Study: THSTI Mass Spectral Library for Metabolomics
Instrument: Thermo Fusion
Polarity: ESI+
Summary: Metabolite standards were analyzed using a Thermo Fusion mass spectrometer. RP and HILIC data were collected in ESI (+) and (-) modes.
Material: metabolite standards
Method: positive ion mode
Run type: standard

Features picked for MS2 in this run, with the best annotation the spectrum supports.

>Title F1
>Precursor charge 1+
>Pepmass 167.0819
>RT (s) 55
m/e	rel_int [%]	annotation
80.0494	5	C5H6N+
94.0651	35	C6H8N+
95.0490	5	C6H7O+
121.0758	7	C7H9N2+
122.0599	35	C7H8NO+
149.0706	28	C8H9N2O+
150.0547	100	C8H8NO2+
167.0812	18	C8H11N2O2+ (precursor)
$$$$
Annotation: C8H11N2O2+; most likely C8H10N2O2 as [M+H]+. No structure assigned.
Chance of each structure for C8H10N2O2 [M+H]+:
  5-(hydroxymethyl)-4-methanimidoyl-2-methylpyridin-3-ol, Cc1ncc(CO)c(C=N)c1O, p=12%
  Cc1ncc(CN)c(C=O)c1O (in silico), p=3%
  something else, p=85%

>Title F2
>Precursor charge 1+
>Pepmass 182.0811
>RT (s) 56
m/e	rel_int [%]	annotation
94.0651	27	C6H8N+
106.0651	7	C7H8N+
122.0599	15	C7H8NO+
150.0547	100	C8H8NO2+
168.0652	5	C8H10NO3+
$$$$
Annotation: C9H12NO3+; most likely C9H11NO3 as [M+H]+. No structure assigned.
Chance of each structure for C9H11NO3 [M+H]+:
  3-hydroxy-5-(methoxymethyl)-2-methylpyridine-4-carbaldehyde, COCc1cnc(C)c(O)c1C=O, p=13%
  1-methoxy-6-methyl-1,3-dihydrofuro[3,4-c]pyridin-7-ol, COC1OCc2cnc(C)c(O)c21, p=7%
  something else, p=80%

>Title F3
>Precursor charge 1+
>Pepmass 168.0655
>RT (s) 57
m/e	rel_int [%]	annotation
94.0651	35	C6H8N+
106.0650	8	C7H8N+
122.0599	19	C7H8NO+
150.0547	100	C8H8NO2+
168.0652	19	C8H10NO3+ (precursor)
$$$$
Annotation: C8H10NO3+; most likely C8H9NO3 as [M+H]+. No structure assigned. Class: Pyridines and derivatives.
Chance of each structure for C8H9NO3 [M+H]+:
  Pyridoxal, Cc1ncc(CO)c(C=O)c1O, p=15%
  something else, p=85%

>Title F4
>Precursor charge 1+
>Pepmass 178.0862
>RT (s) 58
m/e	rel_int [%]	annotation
57.0793	3
71.0434	4
91.0542	19	C7H7+
115.0539	4	C9H7+
119.0489	12	C8H7O+
135.0439	4	C8H7O2+
159.9617	3
163.0624	7	C9H9NO2+•
178.0859	100	C10H12NO2+ (precursor)
$$$$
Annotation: Composition C10H12NO2+; not identified further.

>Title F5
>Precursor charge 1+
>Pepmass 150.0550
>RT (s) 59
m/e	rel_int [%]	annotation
67.0541	4	C5H7+
77.0383	6	C6H5+
93.0572	5
94.0651	88	C6H8N+
95.0491	7	C6H7O+
106.0651	20	C7H8N+
122.0599	37	C7H8NO+
150.0547	100	C8H8NO2+ (precursor)
$$$$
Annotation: Composition C8H8NO2+; not identified further. Class: Pyridines and derivatives.

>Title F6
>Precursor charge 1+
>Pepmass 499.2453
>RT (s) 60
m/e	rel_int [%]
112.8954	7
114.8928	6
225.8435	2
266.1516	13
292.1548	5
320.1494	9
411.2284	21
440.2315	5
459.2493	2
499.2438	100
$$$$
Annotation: No confident match or formula.

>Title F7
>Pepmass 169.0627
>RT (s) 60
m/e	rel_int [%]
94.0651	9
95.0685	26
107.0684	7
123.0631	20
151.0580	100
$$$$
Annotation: No annotation.

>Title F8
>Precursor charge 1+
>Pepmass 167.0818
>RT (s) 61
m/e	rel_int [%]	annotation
80.0493	6	C5H6N+
94.0652	38	C6H8N+
95.0490	5	C6H7O+
121.0757	7	C7H9N2+
122.0599	43	C7H8NO+
149.0707	35	C8H9N2O+
150.0546	100	C8H8NO2+
167.0812	27	C8H11N2O2+ (precursor)
$$$$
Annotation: C8H11N2O2+; most likely C8H10N2O2 as [M+H]+. No structure assigned.
Chance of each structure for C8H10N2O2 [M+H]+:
  5-(hydroxymethyl)-4-methanimidoyl-2-methylpyridin-3-ol, Cc1ncc(CO)c(C=N)c1O, p=12%
  Cc1ncc(CN)c(C=O)c1O (in silico), p=3%
  something else, p=85%

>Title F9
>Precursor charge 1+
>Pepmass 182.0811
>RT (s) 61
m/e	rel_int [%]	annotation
94.0651	28	C6H8N+
98.9752	5
106.0650	8	C7H8N+
122.0600	14	C7H8NO+
150.0547	100	C8H8NO2+
$$$$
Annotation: C9H12NO3+; most likely C9H11NO3 as [M+H]+. No structure assigned.
Chance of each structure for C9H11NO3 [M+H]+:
  3-hydroxy-5-(methoxymethyl)-2-methylpyridine-4-carbaldehyde, COCc1cnc(C)c(O)c1C=O, p=13%
  1-methoxy-6-methyl-1,3-dihydrofuro[3,4-c]pyridin-7-ol, COC1OCc2cnc(C)c(O)c21, p=7%
  something else, p=80%

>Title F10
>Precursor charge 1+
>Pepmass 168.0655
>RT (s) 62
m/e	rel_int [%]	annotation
94.0651	43	C6H8N+
95.0492	4	C6H7O+
106.0650	7	C7H8N+
122.0599	33	C7H8NO+
150.0547	100	C8H8NO2+
168.0652	45	C8H10NO3+ (precursor)
$$$$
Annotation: Composition C8H10NO3+; not identified further. Class: Pyridines and derivatives.

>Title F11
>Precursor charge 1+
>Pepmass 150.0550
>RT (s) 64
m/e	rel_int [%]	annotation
67.0542	4	C5H7+
77.0385	4	C6H5+
79.0542	3	C6H7+
94.0651	76	C6H8N+
95.0490	9	C6H7O+
106.0650	18	C7H8N+
122.0598	38	C7H8NO+
150.0547	100	C8H8NO2+ (precursor)
$$$$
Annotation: Composition C8H8NO2+; not identified further. Class: Pyridines and derivatives.

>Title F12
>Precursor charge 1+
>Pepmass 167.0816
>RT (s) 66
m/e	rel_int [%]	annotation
67.0541	5	C5H7+
80.0493	6	C5H6N+
94.0651	37	C6H8N+
95.0490	6	C6H7O+
121.0758	8	C7H9N2+
122.0598	41	C7H8NO+
149.0706	25	C8H9N2O+
150.0546	100	C8H8NO2+
167.0810	24	C8H11N2O2+ (precursor)
$$$$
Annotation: C8H11N2O2+; most likely C8H10N2O2 as [M+H]+. No structure assigned.
Chance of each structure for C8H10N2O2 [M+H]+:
  5-(hydroxymethyl)-4-methanimidoyl-2-methylpyridin-3-ol, Cc1ncc(CO)c(C=N)c1O, p=12%
  Cc1ncc(CN)c(C=O)c1O (in silico), p=3%
  something else, p=85%

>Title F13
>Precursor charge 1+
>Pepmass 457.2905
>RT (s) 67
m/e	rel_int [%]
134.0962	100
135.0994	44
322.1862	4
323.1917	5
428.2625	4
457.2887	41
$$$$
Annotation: No confident match or formula.

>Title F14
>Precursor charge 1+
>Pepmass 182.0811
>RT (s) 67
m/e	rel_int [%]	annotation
94.0651	29	C6H8N+
98.9751	7
106.0648	7	C7H8N+
122.0598	13	C7H8NO+
150.0546	100	C8H8NO2+
$$$$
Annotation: C9H12NO3+; most likely C9H11NO3 as [M+H]+. No structure assigned.
Chance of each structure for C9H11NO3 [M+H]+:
  3-hydroxy-5-(methoxymethyl)-2-methylpyridine-4-carbaldehyde, COCc1cnc(C)c(O)c1C=O, p=13%
  1-methoxy-6-methyl-1,3-dihydrofuro[3,4-c]pyridin-7-ol, COC1OCc2cnc(C)c(O)c21, p=7%
  something else, p=80%

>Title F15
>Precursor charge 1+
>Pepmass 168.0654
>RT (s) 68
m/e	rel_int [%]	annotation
94.0651	45	C6H8N+
95.0490	5	C6H7O+
106.0650	7	C7H8N+
122.0598	33	C7H8NO+
150.0546	100	C8H8NO2+
168.0651	51	C8H10NO3+ (precursor)
$$$$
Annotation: Composition C8H10NO3+; not identified further. Class: Pyridines and derivatives.

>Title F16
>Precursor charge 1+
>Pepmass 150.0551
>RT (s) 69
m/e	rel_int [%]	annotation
67.0541	6	C5H7+
94.0651	87	C6H8N+
95.0490	9	C6H7O+
100.9765	4
106.0652	18	C7H8N+
122.0599	36	C7H8NO+
150.0546	100	C8H8NO2+ (precursor)
$$$$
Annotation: Composition C8H8NO2+; not identified further. Class: Pyridines and derivatives.

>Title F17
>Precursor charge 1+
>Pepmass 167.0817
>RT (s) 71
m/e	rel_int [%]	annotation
67.0541	5	C5H7+
80.0492	6	C5H6N+
94.0651	32	C6H8N+
95.0490	4	C6H7O+
121.0758	6	C7H9N2+
122.0599	44	C7H8NO+
149.0706	26	C8H9N2O+
150.0546	100	C8H8NO2+
167.0811	20	C8H11N2O2+ (precursor)
$$$$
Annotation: C8H11N2O2+; most likely C8H10N2O2 as [M+H]+. No structure assigned.
Chance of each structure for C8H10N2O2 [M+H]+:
  5-(hydroxymethyl)-4-methanimidoyl-2-methylpyridin-3-ol, Cc1ncc(CO)c(C=N)c1O, p=12%
  Cc1ncc(CN)c(C=O)c1O (in silico), p=3%
  something else, p=85%

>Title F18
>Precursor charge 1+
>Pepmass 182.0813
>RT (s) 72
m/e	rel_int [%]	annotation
94.0651	27	C6H8N+
98.9752	7
106.0648	7	C7H8N+
116.9855	5
122.0598	16	C7H8NO+
150.0546	100	C8H8NO2+
$$$$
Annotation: C9H12NO3+; most likely C9H11NO3 as [M+H]+. No structure assigned.
Chance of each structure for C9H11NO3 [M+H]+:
  3-hydroxy-5-(methoxymethyl)-2-methylpyridine-4-carbaldehyde, COCc1cnc(C)c(O)c1C=O, p=13%
  1-methoxy-6-methyl-1,3-dihydrofuro[3,4-c]pyridin-7-ol, COC1OCc2cnc(C)c(O)c21, p=7%
  something else, p=80%

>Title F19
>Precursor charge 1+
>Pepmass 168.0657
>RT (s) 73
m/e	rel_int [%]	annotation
94.0651	44	C6H8N+
95.0491	7	C6H7O+
106.0650	8	C7H8N+
122.0598	36	C7H8NO+
150.0546	100	C8H8NO2+
168.0651	53	C8H10NO3+ (precursor)
$$$$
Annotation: Composition C8H10NO3+; not identified further. Class: Pyridines and derivatives.

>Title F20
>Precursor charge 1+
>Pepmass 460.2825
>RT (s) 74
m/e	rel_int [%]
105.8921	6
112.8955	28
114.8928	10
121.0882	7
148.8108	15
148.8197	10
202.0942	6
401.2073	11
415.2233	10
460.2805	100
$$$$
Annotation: No confident match or formula.

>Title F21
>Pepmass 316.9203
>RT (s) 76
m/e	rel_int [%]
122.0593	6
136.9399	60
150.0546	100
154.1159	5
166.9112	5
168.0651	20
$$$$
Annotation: Unknown.

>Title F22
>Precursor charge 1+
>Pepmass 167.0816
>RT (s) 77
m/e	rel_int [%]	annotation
67.0542	4	C5H7+
80.0494	7	C5H6N+
94.0651	36	C6H8N+
95.0489	7	C6H7O+
121.0759	10	C7H9N2+
122.0598	44	C7H8NO+
149.0706	23	C8H9N2O+
150.0546	100	C8H8NO2+
167.0810	25	C8H11N2O2+ (precursor)
$$$$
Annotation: C8H11N2O2+; most likely C8H10N2O2 as [M+H]+. No structure assigned.
Chance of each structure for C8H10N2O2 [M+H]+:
  5-(hydroxymethyl)-4-methanimidoyl-2-methylpyridin-3-ol, Cc1ncc(CO)c(C=N)c1O, p=12%
  Cc1ncc(CN)c(C=O)c1O (in silico), p=3%
  something else, p=85%

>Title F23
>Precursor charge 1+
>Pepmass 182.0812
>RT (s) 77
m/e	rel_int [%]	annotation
67.0541	5	C5H7+
94.0650	26	C6H8N+
98.9751	10
99.9785	4
106.0649	9	C7H8N+
116.9855	4
122.0599	15	C7H8NO+
150.0546	100	C8H8NO2+
$$$$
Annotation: C9H12NO3+; most likely C9H11NO3 as [M+H]+. No structure assigned.
Chance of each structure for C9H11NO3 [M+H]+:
  3-hydroxy-5-(methoxymethyl)-2-methylpyridine-4-carbaldehyde, COCc1cnc(C)c(O)c1C=O, p=13%
  1-methoxy-6-methyl-1,3-dihydrofuro[3,4-c]pyridin-7-ol, COC1OCc2cnc(C)c(O)c21, p=7%
  something else, p=80%

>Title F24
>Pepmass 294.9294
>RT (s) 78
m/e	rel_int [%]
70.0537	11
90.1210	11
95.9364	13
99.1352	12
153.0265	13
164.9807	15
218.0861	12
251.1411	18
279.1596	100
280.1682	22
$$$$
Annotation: Unassigned.

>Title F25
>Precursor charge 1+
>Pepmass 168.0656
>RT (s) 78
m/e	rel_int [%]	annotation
94.0651	50	C6H8N+
95.0491	5	C6H7O+
106.0650	8	C7H8N+
122.0598	42	C7H8NO+
150.0546	100	C8H8NO2+
168.0651	59	C8H10NO3+ (precursor)
$$$$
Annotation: Composition C8H10NO3+; not identified further. Class: Pyridines and derivatives.

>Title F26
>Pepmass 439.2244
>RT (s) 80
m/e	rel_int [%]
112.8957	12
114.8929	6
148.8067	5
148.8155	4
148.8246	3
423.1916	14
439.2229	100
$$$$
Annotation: Unassigned.

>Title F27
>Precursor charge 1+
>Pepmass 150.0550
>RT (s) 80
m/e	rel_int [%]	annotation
62.0616	5
63.0418	5
65.0384	7	C5H5+
67.0540	15	C5H7+
79.0540	6	C6H7+
94.0651	70	C6H8N+
95.0490	8	C6H7O+
106.0650	9	C7H8N+
122.0599	33	C7H8NO+
150.0546	100	C8H8NO2+ (precursor)
$$$$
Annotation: Composition C8H8NO2+; not identified further. Class: Pyridines and derivatives.

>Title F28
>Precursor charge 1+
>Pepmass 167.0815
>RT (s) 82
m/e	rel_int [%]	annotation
67.0541	7	C5H7+
80.0494	8	C5H6N+
94.0651	43	C6H8N+
95.0490	8	C6H7O+
121.0757	8	C7H9N2+
122.0599	47	C7H8NO+
149.0707	29	C8H9N2O+
150.0547	100	C8H8NO2+
167.0812	23	C8H11N2O2+ (precursor)
$$$$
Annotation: C8H11N2O2+; most likely C8H10N2O2 as [M+H]+. No structure assigned.
Chance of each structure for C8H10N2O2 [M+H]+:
  5-(hydroxymethyl)-4-methanimidoyl-2-methylpyridin-3-ol, Cc1ncc(CO)c(C=N)c1O, p=12%
  Cc1ncc(CN)c(C=O)c1O (in silico), p=3%
  something else, p=85%

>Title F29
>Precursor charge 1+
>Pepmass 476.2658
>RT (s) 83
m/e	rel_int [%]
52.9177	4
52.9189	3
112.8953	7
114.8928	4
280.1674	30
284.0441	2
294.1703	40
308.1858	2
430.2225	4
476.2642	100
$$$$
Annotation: Unknown.

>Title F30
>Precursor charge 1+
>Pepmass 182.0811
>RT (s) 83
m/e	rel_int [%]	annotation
94.0651	25	C6H8N+
98.9751	7
106.0649	8	C7H8N+
116.9855	6
122.0598	13	C7H8NO+
150.0546	100	C8H8NO2+
168.0652	6	C8H10NO3+
$$$$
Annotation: C9H12NO3+; most likely C9H11NO3 as [M+H]+. No structure assigned.
Chance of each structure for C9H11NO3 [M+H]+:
  3-hydroxy-5-(methoxymethyl)-2-methylpyridine-4-carbaldehyde, COCc1cnc(C)c(O)c1C=O, p=13%
  1-methoxy-6-methyl-1,3-dihydrofuro[3,4-c]pyridin-7-ol, COC1OCc2cnc(C)c(O)c21, p=7%
  something else, p=80%
